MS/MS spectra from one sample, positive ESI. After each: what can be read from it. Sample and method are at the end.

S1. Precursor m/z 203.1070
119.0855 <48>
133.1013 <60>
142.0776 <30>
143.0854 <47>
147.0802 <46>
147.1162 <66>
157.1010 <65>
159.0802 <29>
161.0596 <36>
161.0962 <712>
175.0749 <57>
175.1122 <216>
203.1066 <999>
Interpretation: Ion formula C13H15O2+; adduct and structure open. It comes off at 0.5 min.
Peaks:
  m/z 119.0855 C9H11+ (C4H4O2 lost)
  m/z 133.1013 C10H13+ (C3H2O2 lost)
  m/z 143.0854 C11H11+ (C2H4O2 lost)
  m/z 147.0802 C10H11O+ (C3H4O lost)
  m/z 147.1162 C11H15+ (C2O2 lost)
  m/z 157.1010 C12H13+ (CH2O2 lost)
  m/z 159.0802 C11H11O+ (C2H4O lost)
  m/z 161.0596 C10H9O2+ (C3H6 lost)
  m/z 161.0962 C11H13O+ (C2H2O lost)
  m/z 175.0749 C11H11O2+ (C2H4 lost)
  m/z 175.1122 C12H15O+ (CO lost)
  m/z 203.1066 C13H15O2+ precursor

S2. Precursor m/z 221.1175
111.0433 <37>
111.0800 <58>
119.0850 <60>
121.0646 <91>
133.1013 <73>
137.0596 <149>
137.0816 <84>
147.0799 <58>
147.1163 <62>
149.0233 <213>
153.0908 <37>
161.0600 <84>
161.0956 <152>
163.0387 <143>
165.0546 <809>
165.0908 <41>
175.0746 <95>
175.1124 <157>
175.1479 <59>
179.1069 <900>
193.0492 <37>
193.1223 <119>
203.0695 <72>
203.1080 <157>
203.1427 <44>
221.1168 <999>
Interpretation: Ion formula C13H17O3+; adduct and structure open. It comes off at 0.4 min.
Peaks:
  m/z 111.0433 C6H7O2+
  m/z 111.0800 C7H11O+
  m/z 119.0850 C9H11+
  m/z 121.0646 C8H9O+
  m/z 133.1013 C10H13+ (C3H4O3 lost)
  m/z 137.0596 C8H9O2+ (C5H8O lost)
  m/z 147.0799 C10H11O+ (C3H6O2 lost)
  m/z 147.1163 C11H15+ (C2H2O3 lost)
  m/z 149.0233 C8H5O3+ (C5H12 lost)
  m/z 153.0908 C9H13O2+ (C4H4O lost)
  m/z 161.0600 C10H9O2+ (C3H8O lost)
  m/z 161.0956 C11H13O+ (C2H4O2 lost)
  m/z 163.0387 C9H7O3+ (C4H10 lost)
  m/z 165.0546 C9H9O3+ (C4H8 lost)
  m/z 165.0908 C10H13O2+ (C3H4O lost)
  m/z 175.0746 C11H11O2+ (C2H6O lost)
  m/z 175.1124 C12H15O+ (CH2O2 lost)
  m/z 179.1069 C11H15O2+ (C2H2O lost)
  m/z 193.1223 C12H17O2+ (CO lost)
  m/z 221.1168 C13H17O3+ precursor

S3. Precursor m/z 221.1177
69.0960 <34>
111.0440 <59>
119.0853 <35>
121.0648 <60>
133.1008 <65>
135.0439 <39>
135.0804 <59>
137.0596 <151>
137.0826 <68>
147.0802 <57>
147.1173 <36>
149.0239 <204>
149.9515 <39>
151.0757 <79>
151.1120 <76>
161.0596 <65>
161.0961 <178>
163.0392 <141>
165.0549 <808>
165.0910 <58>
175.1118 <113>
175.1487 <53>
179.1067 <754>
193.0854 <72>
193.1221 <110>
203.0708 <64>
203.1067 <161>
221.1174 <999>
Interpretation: Ion formula C13H17O3+; adduct and structure open. It comes off at 0.2 min.
Peaks:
  m/z 111.0440 C6H7O2+
  m/z 119.0853 C9H11+
  m/z 121.0648 C8H9O+
  m/z 133.1008 C10H13+ (C3H4O3 lost)
  m/z 135.0439 C8H7O2+ (C5H10O lost)
  m/z 135.0804 C9H11O+ (C4H6O2 lost)
  m/z 137.0596 C8H9O2+ (C5H8O lost)
  m/z 147.0802 C10H11O+ (C3H6O2 lost)
  m/z 147.1173 C11H15+ (C2H2O3 lost)
  m/z 149.0239 C8H5O3+ (C5H12 lost)
  m/z 151.0757 C9H11O2+ (C4H6O lost)
  m/z 151.1120 C10H15O+ (C3H2O2 lost)
  m/z 161.0596 C10H9O2+ (C3H8O lost)
  m/z 161.0961 C11H13O+ (C2H4O2 lost)
  m/z 163.0392 C9H7O3+ (C4H10 lost)
  m/z 165.0549 C9H9O3+ (C4H8 lost)
  m/z 165.0910 C10H13O2+ (C3H4O lost)
  m/z 175.1118 C12H15O+ (CH2O2 lost)
  m/z 179.1067 C11H15O2+ (C2H2O lost)
  m/z 193.0854 C11H13O3+ (C2H4 lost)
  m/z 193.1221 C12H17O2+ (CO lost)
  m/z 203.1067 C13H15O2+ (H2O lost)
  m/z 221.1174 C13H17O3+ precursor

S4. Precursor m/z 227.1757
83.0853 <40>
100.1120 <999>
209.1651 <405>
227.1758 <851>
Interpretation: Ion formula C12H23N2O2+; adduct and structure open. It comes off at 0.6 min.
Peaks:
  m/z 83.0853 C6H11+
  m/z 100.1120 C6H14N+
  m/z 209.1651 C12H21N2O+ (H2O lost)
  m/z 227.1758 C12H23N2O2+ precursor

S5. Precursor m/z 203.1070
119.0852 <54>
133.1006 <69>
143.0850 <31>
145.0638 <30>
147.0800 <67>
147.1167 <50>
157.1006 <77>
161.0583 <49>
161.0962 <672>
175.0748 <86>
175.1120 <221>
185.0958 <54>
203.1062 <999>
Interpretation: Ion formula C13H15O2+; adduct and structure open. It comes off at 0.5 min.
Peaks:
  m/z 119.0852 C9H11+ (C4H4O2 lost)
  m/z 133.1006 C10H13+ (C3H2O2 lost)
  m/z 143.0850 C11H11+ (C2H4O2 lost)
  m/z 147.0800 C10H11O+ (C3H4O lost)
  m/z 147.1167 C11H15+ (C2O2 lost)
  m/z 157.1006 C12H13+ (CH2O2 lost)
  m/z 161.0962 C11H13O+ (C2H2O lost)
  m/z 175.0748 C11H11O2+ (C2H4 lost)
  m/z 175.1120 C12H15O+ (CO lost)
  m/z 185.0958 C13H13O+ (H2O lost)
  m/z 203.1062 C13H15O2+ precursor

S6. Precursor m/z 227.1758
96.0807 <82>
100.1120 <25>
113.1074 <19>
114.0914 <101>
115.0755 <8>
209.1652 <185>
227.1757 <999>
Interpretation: Ion formula C12H23N2O2+; adduct and structure open. It comes off at 1.8 min.
Peaks:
  m/z 96.0807 C6H10N+
  m/z 100.1120 C6H14N+
  m/z 113.1074 C6H13N2+
  m/z 114.0914 C6H12NO+
  m/z 115.0755 C6H11O2+
  m/z 209.1652 C12H21N2O+ (H2O lost)
  m/z 227.1757 C12H23N2O2+ precursor

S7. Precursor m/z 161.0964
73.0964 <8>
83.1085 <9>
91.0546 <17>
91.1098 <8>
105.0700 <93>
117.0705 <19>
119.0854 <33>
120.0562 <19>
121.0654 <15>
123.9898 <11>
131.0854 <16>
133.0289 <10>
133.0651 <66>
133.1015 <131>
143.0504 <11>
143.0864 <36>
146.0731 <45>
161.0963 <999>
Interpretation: Ion formula C11H13O+; adduct and structure open. May be an in-source fragment. It comes off at 0.2 min.
Peaks:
  m/z 91.0546 C7H7+ (C4H6O lost)
  m/z 105.0700 C8H9+ (C3H4O lost)
  m/z 117.0705 C9H9+ (C2H4O lost)
  m/z 119.0854 C9H11+ (C2H2O lost)
  m/z 120.0562 C8H8O+•
  m/z 121.0654 C8H9O+ (C3H4 lost)
  m/z 131.0854 C10H11+ (CH2O lost)
  m/z 133.0651 C9H9O+ (C2H4 lost)
  m/z 133.1015 C10H13+ (CO lost)
  m/z 143.0864 C11H11+ (H2O lost)
  m/z 146.0731 C10H10O+•
  m/z 161.0963 C11H13O+ precursor

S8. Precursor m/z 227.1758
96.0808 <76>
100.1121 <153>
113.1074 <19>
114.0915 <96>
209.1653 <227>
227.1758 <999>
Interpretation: Ion formula C12H23N2O2+; adduct and structure open. It comes off at 2.1 min.
Peaks:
  m/z 96.0808 C6H10N+
  m/z 100.1121 C6H14N+
  m/z 113.1074 C6H13N2+
  m/z 114.0915 C6H12NO+
  m/z 209.1653 C12H21N2O+ (H2O lost)
  m/z 227.1758 C12H23N2O2+ precursor

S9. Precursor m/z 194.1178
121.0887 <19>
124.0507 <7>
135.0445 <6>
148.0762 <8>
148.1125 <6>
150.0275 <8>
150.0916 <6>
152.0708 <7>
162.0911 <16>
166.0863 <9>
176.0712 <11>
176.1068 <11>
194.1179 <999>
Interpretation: Likely formula C11H15NO2 ([M+H]+, ion C11H16NO2+). It comes off at 1.2 min.
Peaks:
  m/z 121.0887 C8H11N+•
  m/z 135.0445 C8H7O2+ (C3H9N lost)
  m/z 148.0762 C9H10NO+ (C2H6O lost)
  m/z 148.1125 C10H14N+ (CH2O2 lost)
  m/z 150.0916 C9H12NO+ (C2H4O lost)
  m/z 152.0708 C8H10NO2+ (C3H6 lost)
  m/z 162.0911 C10H12NO+ (CH4O lost)
  m/z 166.0863 C9H12NO2+ (C2H4 lost)
  m/z 176.1068 C11H14NO+ (H2O lost)
  m/z 194.1179 C11H16NO2+ precursor

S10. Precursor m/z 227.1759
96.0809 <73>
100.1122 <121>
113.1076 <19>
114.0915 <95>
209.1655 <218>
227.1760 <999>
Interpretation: Ion formula C12H23N2O2+; adduct and structure open. It comes off at 2.1 min.
Peaks:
  m/z 96.0809 C6H10N+
  m/z 100.1122 C6H14N+
  m/z 113.1076 C6H13N2+
  m/z 114.0915 C6H12NO+
  m/z 209.1655 C12H21N2O+ (H2O lost)
  m/z 227.1760 C12H23N2O2+ precursor

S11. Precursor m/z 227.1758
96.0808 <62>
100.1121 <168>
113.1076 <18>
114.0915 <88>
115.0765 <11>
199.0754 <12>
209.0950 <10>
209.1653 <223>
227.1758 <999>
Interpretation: Likely formula C12H22N2O2 ([M+H]+, ion C12H23N2O2+). It comes off at 1.5 min.
Chance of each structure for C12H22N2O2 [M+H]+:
  1,8-diazacyclotetradeca-7,14-diene-7,14-diol, OC1=NCCCCCC(O)=NCCCCC1 42%
  1,8-diazacyclotetradecane-2,7-dione, O=C1CCCCC(=O)NCCCCCCN1 11%
  6-(3,4,5,6-tetrahydro-2H-azepin-7-ylamino)hexanoic acid, O=C(O)CCCCCNC1=NCCCCC1 6%
  other 41%
Peaks:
  m/z 96.0808 C6H10N+
  m/z 100.1121 C6H14N+
  m/z 113.1076 C6H13N2+
  m/z 114.0915 C6H12NO+
  m/z 209.1653 C12H21N2O+ (H2O lost)
  m/z 227.1758 C12H23N2O2+ precursor

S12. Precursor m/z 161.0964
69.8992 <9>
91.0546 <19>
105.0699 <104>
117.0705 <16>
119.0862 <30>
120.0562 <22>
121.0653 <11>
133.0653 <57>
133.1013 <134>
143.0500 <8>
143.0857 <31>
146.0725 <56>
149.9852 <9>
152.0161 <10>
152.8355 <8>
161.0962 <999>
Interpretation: Ion formula C11H13O+; adduct and structure open. May be an in-source fragment. It comes off at 0.1 min.
Peaks:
  m/z 91.0546 C7H7+ (C4H6O lost)
  m/z 105.0699 C8H9+ (C3H4O lost)
  m/z 117.0705 C9H9+ (C2H4O lost)
  m/z 119.0862 C9H11+ (C2H2O lost)
  m/z 120.0562 C8H8O+•
  m/z 121.0653 C8H9O+ (C3H4 lost)
  m/z 133.0653 C9H9O+ (C2H4 lost)
  m/z 133.1013 C10H13+ (CO lost)
  m/z 143.0857 C11H11+ (H2O lost)
  m/z 146.0725 C10H10O+•
  m/z 161.0962 C11H13O+ precursor

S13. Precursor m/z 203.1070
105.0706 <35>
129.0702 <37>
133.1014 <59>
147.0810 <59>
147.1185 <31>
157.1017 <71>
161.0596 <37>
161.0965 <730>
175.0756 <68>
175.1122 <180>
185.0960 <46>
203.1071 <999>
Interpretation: Ion formula C13H15O2+; adduct and structure open. It comes off at 0.1 min.
Peaks:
  m/z 105.0706 C8H9+ (C5H6O2 lost)
  m/z 129.0702 C10H9+ (C3H6O2 lost)
  m/z 133.1014 C10H13+ (C3H2O2 lost)
  m/z 147.0810 C10H11O+ (C3H4O lost)
  m/z 157.1017 C12H13+ (CH2O2 lost)
  m/z 161.0596 C10H9O2+ (C3H6 lost)
  m/z 161.0965 C11H13O+ (C2H2O lost)
  m/z 175.0756 C11H11O2+ (C2H4 lost)
  m/z 175.1122 C12H15O+ (CO lost)
  m/z 185.0960 C13H13O+ (H2O lost)
  m/z 203.1071 C13H15O2+ precursor

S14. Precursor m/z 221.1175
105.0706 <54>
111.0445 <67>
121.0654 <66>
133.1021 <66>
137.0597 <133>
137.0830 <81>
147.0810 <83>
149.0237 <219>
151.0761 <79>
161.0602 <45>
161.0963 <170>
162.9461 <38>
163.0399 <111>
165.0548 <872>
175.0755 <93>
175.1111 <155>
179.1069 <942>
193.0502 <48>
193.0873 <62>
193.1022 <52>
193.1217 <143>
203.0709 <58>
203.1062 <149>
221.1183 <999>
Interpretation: Ion formula C13H17O3+; adduct and structure open. It comes off at 0.1 min.
Peaks:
  m/z 105.0706 C8H9+
  m/z 111.0445 C6H7O2+
  m/z 121.0654 C8H9O+
  m/z 133.1021 C10H13+ (C3H4O3 lost)
  m/z 137.0597 C8H9O2+ (C5H8O lost)
  m/z 147.0810 C10H11O+ (C3H6O2 lost)
  m/z 149.0237 C8H5O3+ (C5H12 lost)
  m/z 151.0761 C9H11O2+ (C4H6O lost)
  m/z 161.0602 C10H9O2+ (C3H8O lost)
  m/z 161.0963 C11H13O+ (C2H4O2 lost)
  m/z 163.0399 C9H7O3+ (C4H10 lost)
  m/z 165.0548 C9H9O3+ (C4H8 lost)
  m/z 175.0755 C11H11O2+ (C2H6O lost)
  m/z 175.1111 C12H15O+ (CH2O2 lost)
  m/z 179.1069 C11H15O2+ (C2H2O lost)
  m/z 193.1217 C12H17O2+ (CO lost)
  m/z 203.1062 C13H15O2+ (H2O lost)
  m/z 221.1183 C13H17O3+ precursor

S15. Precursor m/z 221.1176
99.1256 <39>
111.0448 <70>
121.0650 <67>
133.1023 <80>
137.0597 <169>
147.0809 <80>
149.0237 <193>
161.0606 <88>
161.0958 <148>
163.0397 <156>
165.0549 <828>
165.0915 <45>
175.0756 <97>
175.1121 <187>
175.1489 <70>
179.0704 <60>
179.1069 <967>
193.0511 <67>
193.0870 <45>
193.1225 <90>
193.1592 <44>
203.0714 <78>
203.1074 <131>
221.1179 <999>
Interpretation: Ion formula C13H17O3+; adduct and structure open. It comes off at 0.1 min.
Peaks:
  m/z 111.0448 C6H7O2+
  m/z 121.0650 C8H9O+
  m/z 137.0597 C8H9O2+ (C5H8O lost)
  m/z 147.0809 C10H11O+ (C3H6O2 lost)
  m/z 149.0237 C8H5O3+ (C5H12 lost)
  m/z 161.0606 C10H9O2+ (C3H8O lost)
  m/z 161.0958 C11H13O+ (C2H4O2 lost)
  m/z 163.0397 C9H7O3+ (C4H10 lost)
  m/z 165.0549 C9H9O3+ (C4H8 lost)
  m/z 165.0915 C10H13O2+ (C3H4O lost)
  m/z 175.0756 C11H11O2+ (C2H6O lost)
  m/z 175.1121 C12H15O+ (CH2O2 lost)
  m/z 179.0704 C10H11O3+ (C3H6 lost)
  m/z 179.1069 C11H15O2+ (C2H2O lost)
  m/z 193.0870 C11H13O3+ (C2H4 lost)
  m/z 193.1225 C12H17O2+ (CO lost)
  m/z 203.1074 C13H15O2+ (H2O lost)
  m/z 221.1179 C13H17O3+ precursor

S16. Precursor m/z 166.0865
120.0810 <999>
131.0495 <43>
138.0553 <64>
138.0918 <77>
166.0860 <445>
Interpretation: Ion formula C9H12NO2+; adduct and structure open. It comes off at 1.4 min.
Peaks:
  m/z 120.0810 C8H10N+ (CH2O2 lost)
  m/z 131.0495 C9H7O+ (H2O + NH3 lost)
  m/z 138.0553 C7H8NO2+ (C2H4 lost)
  m/z 138.0918 C8H12NO+ (CO lost)
  m/z 166.0860 C9H12NO2+ precursor

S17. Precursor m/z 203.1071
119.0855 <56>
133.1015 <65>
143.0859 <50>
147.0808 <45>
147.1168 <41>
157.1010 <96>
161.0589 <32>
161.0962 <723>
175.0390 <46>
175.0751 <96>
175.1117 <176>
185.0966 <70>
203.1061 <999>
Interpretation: Ion formula C13H15O2+; adduct and structure open. It comes off at 0.2 min.
Peaks:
  m/z 119.0855 C9H11+ (C4H4O2 lost)
  m/z 133.1015 C10H13+ (C3H2O2 lost)
  m/z 143.0859 C11H11+ (C2H4O2 lost)
  m/z 147.0808 C10H11O+ (C3H4O lost)
  m/z 147.1168 C11H15+ (C2O2 lost)
  m/z 157.1010 C12H13+ (CH2O2 lost)
  m/z 161.0589 C10H9O2+ (C3H6 lost)
  m/z 161.0962 C11H13O+ (C2H2O lost)
  m/z 175.0751 C11H11O2+ (C2H4 lost)
  m/z 175.1117 C12H15O+ (CO lost)
  m/z 185.0966 C13H13O+ (H2O lost)
  m/z 203.1061 C13H15O2+ precursor

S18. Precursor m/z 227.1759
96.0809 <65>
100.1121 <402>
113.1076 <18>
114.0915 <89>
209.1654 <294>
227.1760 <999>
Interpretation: Ion formula C12H23N2O2+; adduct and structure open. It comes off at 2.2 min.
Peaks:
  m/z 96.0809 C6H10N+
  m/z 100.1121 C6H14N+
  m/z 113.1076 C6H13N2+
  m/z 114.0915 C6H12NO+
  m/z 209.1654 C12H21N2O+ (H2O lost)
  m/z 227.1760 C12H23N2O2+ precursor

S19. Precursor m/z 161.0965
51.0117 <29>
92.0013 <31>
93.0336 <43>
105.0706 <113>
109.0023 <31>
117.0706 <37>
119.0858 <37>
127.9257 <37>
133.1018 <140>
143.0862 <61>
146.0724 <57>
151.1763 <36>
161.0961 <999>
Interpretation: Ion formula C11H13O+; adduct and structure open. It comes off at 0.6 min.
Chance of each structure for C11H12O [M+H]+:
  8a-methyl-1,2-dihydroazulen-6-one, CC12C=CC(=O)C=CC1=CCC2 11%
  3-cyclohepta-2,4,6-trien-1-ylidenebutan-2-one, CC(=O)C(C)=C1C=CC=CC=C1 7%
  5,7-dimethyl-2H-chromene, Cc1cc(C)c2c(c1)OCC=C2 4%
  other 78%
Peaks:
  m/z 93.0336 C6H5O+ (C5H8 lost)
  m/z 105.0706 C8H9+ (C3H4O lost)
  m/z 117.0706 C9H9+ (C2H4O lost)
  m/z 119.0858 C9H11+ (C2H2O lost)
  m/z 133.1018 C10H13+ (CO lost)
  m/z 143.0862 C11H11+ (H2O lost)
  m/z 146.0724 C10H10O+•
  m/z 161.0961 C11H13O+ precursor

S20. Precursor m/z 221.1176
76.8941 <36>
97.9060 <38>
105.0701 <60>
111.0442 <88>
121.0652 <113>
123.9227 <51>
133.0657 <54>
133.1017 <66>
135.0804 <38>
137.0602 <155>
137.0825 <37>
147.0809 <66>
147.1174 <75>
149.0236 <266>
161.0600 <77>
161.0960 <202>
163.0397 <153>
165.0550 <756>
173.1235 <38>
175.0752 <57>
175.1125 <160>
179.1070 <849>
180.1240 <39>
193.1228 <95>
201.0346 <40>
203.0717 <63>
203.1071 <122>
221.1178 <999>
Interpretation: Ion formula C13H17O3+; adduct and structure open. It comes off at 0.4 min.
Peaks:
  m/z 105.0701 C8H9+
  m/z 111.0442 C6H7O2+
  m/z 121.0652 C8H9O+
  m/z 133.0657 C9H9O+ (C4H8O2 lost)
  m/z 133.1017 C10H13+ (C3H4O3 lost)
  m/z 135.0804 C9H11O+ (C4H6O2 lost)
  m/z 137.0602 C8H9O2+ (C5H8O lost)
  m/z 147.0809 C10H11O+ (C3H6O2 lost)
  m/z 147.1174 C11H15+ (C2H2O3 lost)
  m/z 149.0236 C8H5O3+ (C5H12 lost)
  m/z 161.0600 C10H9O2+ (C3H8O lost)
  m/z 161.0960 C11H13O+ (C2H4O2 lost)
  m/z 163.0397 C9H7O3+ (C4H10 lost)
  m/z 165.0550 C9H9O3+ (C4H8 lost)
  m/z 175.0752 C11H11O2+ (C2H6O lost)
  m/z 175.1125 C12H15O+ (CH2O2 lost)
  m/z 179.1070 C11H15O2+ (C2H2O lost)
  m/z 193.1228 C12H17O2+ (CO lost)
  m/z 203.1071 C13H15O2+ (H2O lost)
  m/z 221.1178 C13H17O3+ precursor

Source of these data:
Source given for the study: environmental samples
MS platform: Q Exactive
Study design: Marine mesocosm experiment with a phytoplankton bloom, sampling dissolved organic matter, total organic matter, sea surface microlayer and filters over about six weeks. Runs are dated daily, so the design is a time course across sample types.
Preparation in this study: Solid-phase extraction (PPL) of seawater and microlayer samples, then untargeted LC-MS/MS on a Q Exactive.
Setting: seaspray mesocosm
Material: total organic matter
Extract: solid-phase extraction (PPL)
Study: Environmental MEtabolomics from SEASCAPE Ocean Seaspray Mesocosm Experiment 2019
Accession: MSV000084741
